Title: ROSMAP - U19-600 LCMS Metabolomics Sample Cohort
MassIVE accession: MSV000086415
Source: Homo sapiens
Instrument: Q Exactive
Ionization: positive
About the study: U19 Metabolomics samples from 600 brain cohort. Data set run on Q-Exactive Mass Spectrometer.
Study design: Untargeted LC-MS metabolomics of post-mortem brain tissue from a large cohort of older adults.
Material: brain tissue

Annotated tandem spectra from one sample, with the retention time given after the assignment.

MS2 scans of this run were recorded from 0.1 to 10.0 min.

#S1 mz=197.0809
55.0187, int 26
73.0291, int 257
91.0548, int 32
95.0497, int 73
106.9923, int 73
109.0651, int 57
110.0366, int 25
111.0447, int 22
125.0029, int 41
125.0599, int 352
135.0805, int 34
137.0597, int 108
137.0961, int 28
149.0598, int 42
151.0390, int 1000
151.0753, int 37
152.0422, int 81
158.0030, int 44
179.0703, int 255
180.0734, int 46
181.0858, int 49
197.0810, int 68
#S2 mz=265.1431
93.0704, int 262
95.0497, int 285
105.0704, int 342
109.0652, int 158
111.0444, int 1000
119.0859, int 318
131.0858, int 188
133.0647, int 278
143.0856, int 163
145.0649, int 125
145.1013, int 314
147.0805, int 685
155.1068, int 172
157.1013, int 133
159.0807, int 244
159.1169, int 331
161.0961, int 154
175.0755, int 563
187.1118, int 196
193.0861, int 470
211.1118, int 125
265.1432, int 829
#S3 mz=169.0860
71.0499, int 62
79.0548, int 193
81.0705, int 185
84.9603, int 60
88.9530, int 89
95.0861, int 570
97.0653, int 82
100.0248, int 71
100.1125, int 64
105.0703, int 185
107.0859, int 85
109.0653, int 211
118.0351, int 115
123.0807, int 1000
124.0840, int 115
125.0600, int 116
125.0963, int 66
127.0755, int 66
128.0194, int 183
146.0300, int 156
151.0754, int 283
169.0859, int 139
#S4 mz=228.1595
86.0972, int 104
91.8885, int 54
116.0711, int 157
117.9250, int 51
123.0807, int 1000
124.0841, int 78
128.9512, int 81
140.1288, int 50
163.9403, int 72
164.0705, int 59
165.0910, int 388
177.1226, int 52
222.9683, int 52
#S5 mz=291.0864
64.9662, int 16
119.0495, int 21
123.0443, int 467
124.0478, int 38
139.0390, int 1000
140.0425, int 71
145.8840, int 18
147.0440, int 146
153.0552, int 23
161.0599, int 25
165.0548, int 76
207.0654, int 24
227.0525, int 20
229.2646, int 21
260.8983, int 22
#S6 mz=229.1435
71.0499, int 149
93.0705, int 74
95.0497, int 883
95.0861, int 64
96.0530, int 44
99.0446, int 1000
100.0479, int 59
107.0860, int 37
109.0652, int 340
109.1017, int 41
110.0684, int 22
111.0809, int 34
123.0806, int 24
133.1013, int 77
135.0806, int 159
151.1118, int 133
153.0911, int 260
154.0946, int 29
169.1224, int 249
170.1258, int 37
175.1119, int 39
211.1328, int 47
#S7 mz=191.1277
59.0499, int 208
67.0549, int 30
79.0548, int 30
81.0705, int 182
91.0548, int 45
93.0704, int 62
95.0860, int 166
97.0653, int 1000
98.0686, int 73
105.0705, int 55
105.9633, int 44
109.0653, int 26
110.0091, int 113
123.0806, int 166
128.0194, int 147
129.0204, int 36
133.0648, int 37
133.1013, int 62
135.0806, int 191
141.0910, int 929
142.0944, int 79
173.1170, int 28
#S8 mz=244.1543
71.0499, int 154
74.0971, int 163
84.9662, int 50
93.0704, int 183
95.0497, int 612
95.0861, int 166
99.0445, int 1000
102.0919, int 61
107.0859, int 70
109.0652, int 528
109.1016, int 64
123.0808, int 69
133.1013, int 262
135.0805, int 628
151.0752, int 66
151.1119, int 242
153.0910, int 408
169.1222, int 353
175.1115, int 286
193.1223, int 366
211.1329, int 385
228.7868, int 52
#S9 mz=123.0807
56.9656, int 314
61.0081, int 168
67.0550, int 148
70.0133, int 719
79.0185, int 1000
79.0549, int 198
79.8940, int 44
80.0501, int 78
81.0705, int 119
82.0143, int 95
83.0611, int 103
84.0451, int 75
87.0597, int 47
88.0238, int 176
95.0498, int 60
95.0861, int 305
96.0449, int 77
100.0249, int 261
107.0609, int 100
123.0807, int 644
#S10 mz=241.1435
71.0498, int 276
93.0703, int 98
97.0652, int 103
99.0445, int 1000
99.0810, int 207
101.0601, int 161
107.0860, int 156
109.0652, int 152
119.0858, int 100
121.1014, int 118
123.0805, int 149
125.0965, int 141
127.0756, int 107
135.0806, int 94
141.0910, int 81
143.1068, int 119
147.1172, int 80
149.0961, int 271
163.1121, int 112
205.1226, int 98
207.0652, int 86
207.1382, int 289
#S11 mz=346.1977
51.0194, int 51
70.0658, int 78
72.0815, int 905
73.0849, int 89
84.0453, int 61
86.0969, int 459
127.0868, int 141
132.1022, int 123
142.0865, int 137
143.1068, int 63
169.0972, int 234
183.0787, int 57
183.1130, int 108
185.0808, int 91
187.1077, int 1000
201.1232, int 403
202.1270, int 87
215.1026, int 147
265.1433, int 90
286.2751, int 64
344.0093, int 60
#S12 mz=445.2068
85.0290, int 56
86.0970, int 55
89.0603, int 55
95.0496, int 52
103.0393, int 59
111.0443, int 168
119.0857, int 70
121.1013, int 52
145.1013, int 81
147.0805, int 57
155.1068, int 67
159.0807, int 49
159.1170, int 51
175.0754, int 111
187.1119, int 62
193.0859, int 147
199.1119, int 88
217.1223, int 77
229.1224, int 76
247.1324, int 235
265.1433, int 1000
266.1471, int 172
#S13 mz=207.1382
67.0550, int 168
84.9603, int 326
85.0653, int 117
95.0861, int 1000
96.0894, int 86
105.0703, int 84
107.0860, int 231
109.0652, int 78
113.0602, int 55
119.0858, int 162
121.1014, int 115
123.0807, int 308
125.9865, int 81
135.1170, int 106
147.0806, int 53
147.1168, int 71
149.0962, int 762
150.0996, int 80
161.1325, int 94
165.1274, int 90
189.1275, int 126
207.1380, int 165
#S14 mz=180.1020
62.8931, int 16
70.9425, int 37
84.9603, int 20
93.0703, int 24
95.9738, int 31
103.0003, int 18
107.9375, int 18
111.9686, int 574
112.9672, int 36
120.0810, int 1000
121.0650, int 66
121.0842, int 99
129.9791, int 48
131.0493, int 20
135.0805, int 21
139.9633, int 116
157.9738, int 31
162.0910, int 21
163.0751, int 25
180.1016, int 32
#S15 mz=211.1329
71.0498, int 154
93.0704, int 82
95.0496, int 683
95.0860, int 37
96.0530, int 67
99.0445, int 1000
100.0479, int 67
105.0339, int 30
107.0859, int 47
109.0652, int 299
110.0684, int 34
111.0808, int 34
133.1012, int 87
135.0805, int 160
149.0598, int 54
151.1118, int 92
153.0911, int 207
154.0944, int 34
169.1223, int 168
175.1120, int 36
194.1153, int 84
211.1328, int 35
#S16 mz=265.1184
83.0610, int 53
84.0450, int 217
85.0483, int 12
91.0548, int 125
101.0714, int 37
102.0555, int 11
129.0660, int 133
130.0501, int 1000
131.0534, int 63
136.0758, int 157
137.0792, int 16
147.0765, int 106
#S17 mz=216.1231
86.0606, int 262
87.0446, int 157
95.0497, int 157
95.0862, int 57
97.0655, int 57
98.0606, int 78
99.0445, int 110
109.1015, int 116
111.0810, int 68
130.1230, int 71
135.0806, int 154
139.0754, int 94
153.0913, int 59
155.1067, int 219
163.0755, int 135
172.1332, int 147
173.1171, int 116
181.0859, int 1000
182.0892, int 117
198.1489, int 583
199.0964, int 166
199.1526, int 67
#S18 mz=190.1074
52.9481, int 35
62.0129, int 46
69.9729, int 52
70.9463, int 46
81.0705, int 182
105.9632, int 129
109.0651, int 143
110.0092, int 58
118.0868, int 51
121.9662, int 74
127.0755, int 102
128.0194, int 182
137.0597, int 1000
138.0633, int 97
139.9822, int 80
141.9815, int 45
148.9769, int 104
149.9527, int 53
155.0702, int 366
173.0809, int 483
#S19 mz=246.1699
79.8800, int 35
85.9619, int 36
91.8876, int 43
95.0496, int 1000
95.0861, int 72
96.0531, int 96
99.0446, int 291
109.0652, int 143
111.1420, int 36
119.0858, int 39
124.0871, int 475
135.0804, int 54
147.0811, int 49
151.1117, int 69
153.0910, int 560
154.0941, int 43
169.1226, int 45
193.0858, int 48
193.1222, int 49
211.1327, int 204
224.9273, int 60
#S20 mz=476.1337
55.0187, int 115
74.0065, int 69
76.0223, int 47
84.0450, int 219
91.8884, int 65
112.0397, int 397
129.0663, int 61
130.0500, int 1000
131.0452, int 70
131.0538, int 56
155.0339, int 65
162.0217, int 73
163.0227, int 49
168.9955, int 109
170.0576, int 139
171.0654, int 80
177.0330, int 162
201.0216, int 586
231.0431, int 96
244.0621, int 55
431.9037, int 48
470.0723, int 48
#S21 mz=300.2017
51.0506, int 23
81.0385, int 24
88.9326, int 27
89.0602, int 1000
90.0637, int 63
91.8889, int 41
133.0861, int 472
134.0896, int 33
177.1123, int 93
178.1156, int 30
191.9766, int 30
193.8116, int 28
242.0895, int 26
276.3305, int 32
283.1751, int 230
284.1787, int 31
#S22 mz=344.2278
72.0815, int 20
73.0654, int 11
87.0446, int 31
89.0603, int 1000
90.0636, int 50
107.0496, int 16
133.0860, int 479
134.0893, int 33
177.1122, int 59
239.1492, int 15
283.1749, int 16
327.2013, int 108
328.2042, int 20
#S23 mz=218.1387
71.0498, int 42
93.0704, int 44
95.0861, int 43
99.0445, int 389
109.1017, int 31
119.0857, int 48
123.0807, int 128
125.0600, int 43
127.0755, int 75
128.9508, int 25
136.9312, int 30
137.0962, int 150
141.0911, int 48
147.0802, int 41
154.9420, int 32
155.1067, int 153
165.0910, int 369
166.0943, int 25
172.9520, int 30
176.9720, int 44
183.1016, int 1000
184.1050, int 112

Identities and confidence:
S1 (197.0809): C10H13O4+; most likely C10H12O4 as [M+H]+. No structure assigned. Likely class: Organooxygen compounds. Confidence 0.99. RT 2.2 min.
Possible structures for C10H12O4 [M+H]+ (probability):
- beta-Hydroxypropiovanillone, COc1cc(C(=O)CCO)ccc1O, p=12%
- not listed, p=88%
S2 (265.1431): The ion is C15H21O4+. Confidence 1.00. RT 2.5 min.
S3 (169.0860): The ion is C9H13O3+. RT 2.2 min.
S4 (228.1595): The ion is C12H22NO3+. Confidence 0.97. RT 1.4 min.
S5 (291.0864): [M+H]+, C15H14O6, Oc1cc(O)c2c(c1)OC(c1ccc(O)c(O)c1)C(O)C2, epicatechin [level 2] Alternative with the same formula: 3`,4,4`,5,7-Pentahydroxyflavan (Oc1cc(O)c2c(c1)OC(c1ccc(O)c(O)c1)CC2O). Belongs to Phenylpropanoids and polyketides > Flavonoids. RT 2.0 min.
S6 (229.1435): C12H21O4+; most likely C12H20O4 as [M+H]+. No structure assigned. Confidence 0.96. RT 2.3 min.
S7 (191.1277): C9H19O4+; most likely C9H18O4 as [M+H]+. No structure assigned. RT 2.2 min.
Possible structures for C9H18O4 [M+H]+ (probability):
- 2-(methoxymethyl)-4,6-dimethyloxane-3,5-diol, COCC1OC(C)C(O)C(C)C1O, p=4%
- methyl (6S)-6,8-dihydroxyoctanoate, COC(=O)CCCCC(O)CCO, p=4%
- 2-(methoxymethyl)-5,6-dimethyloxane-3,4-diol, COCC1OC(C)C(C)C(O)C1O, p=4%
- not listed, p=88%
S8 (244.1543): The ion is C12H22NO4+. Confidence 0.99. RT 2.2 min.
S9 (123.0807): C8H11O+; most likely C8H10O as [M+H]+. No structure assigned. RT 2.3 min.
S10 (241.1435): C13H21O4+; most likely C13H20O4 as [M+H]+. No structure assigned. Confidence 0.92. RT 2.4 min.
S11 (346.1977): C15H28N3O6+; most likely C15H27N3O6 as [M+H]+. No structure assigned. Likely class: Polypeptides. RT 2.3 min.
Possible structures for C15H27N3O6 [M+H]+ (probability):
- Val-Asp-Ile, CCC(C)C(NC(=O)C(CC(=O)O)NC(=O)C(N)C(C)C)C(=O)O, p=9%
- Val-Asp-Leu, CC(C)CC(NC(=O)C(CC(=O)O)NC(=O)C(N)C(C)C)C(=O)O, p=7%
- not listed, p=84%
S12 (445.2068): Level 3: C21H32O10 | [M+H]+ | CC(C=CC1(O)C2(C)COC1(C)CC(OC1OC(CO)C(O)C(O)C1O)C2)=CC(=O)O or isomer. (Lipids and lipid-like molecules > Prenol lipids). RT 2.5 min.
S13 (207.1382): The ion is C13H19O2+. Confidence 1.00. RT 2.4 min.
Possible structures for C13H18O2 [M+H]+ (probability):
- 4-Oxo-b-ionone, CC(=O)C=CC1=C(C)C(=O)CCC1(C)C, p=8%
- 3,5,5-trimethyl-4-[(E)-3-oxobut-1-enyl]cyclohex-2-en-1-one, CC(=O)C=CC1C(C)=CC(=O)CC1(C)C, p=5%
- not listed, p=87%
S14 (180.1020): [M+H]+ of C10H13NO2: Methyl l-phenylalaninate, COC(=O)C(N)Cc1ccccc1. Confidence 0.99. RT 1.4 min.
Possible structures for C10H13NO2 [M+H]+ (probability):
- Methyl l-phenylalaninate, COC(=O)C(N)Cc1ccccc1, p=99%
- not listed, p=1%
S15 (211.1329): The ion is C12H19O3+. RT 2.3 min.
S16 (265.1184): [M+H]+ of Phenylacetylglutamine (C13H16N2O4); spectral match. NC(=O)CCC(NC(=O)Cc1ccccc1)C(=O)O. RT 2.0 min.
S17 (216.1231): The ion is C10H18NO4+. Confidence 1.00. RT 2.2 min.
S18 (190.1074): C8H16NO4+; most likely C8H12O4 as [M+NH4]+. No structure assigned. Confidence 0.93. RT 1.4 min.
S19 (246.1699): C12H24NO4+; most likely C12H20O4 as [M+NH4]+. No structure assigned. Confidence 0.97. RT 2.1 min.
S20 (476.1337): C18H26N3O10S+; most likely C18H25N3O10S as [M+H]+. No structure assigned. Likely class: Carboxylic acids and derivatives. Confidence 0.97. RT 2.0 min.
S21 (300.2017): [M+NH4]+ of C12H26O7: Hexaethylene glycol, OCCOCCOCCOCCOCCOCCO. Likely class: Organooxygen compounds. Confidence 0.92. RT 1.9 min.
Possible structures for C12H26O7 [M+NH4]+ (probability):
- Hexaethylene glycol, OCCOCCOCCOCCOCCOCCO, p=92%
- not listed, p=8%
S22 (344.2278): [M+NH4]+ of C14H30O8: heptaethylene glycol, OCCOCCOCCOCCOCCOCCOCCO. Likely class: Organooxygen compounds. Confidence 0.96. RT 2.2 min.
Possible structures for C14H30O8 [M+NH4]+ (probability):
- heptaethylene glycol, OCCOCCOCCOCCOCCOCCOCCO, p=96%
- not listed, p=4%
S23 (218.1387): C10H20NO4+; most likely C10H16O4 as [M+NH4]+. No structure assigned. Confidence 0.98. RT 1.8 min.
Possible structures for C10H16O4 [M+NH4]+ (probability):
- 6,9-dioxo-decanoic acid, CC(=O)CCC(=O)CCCCC(=O)O, p=18%
- not listed, p=82%
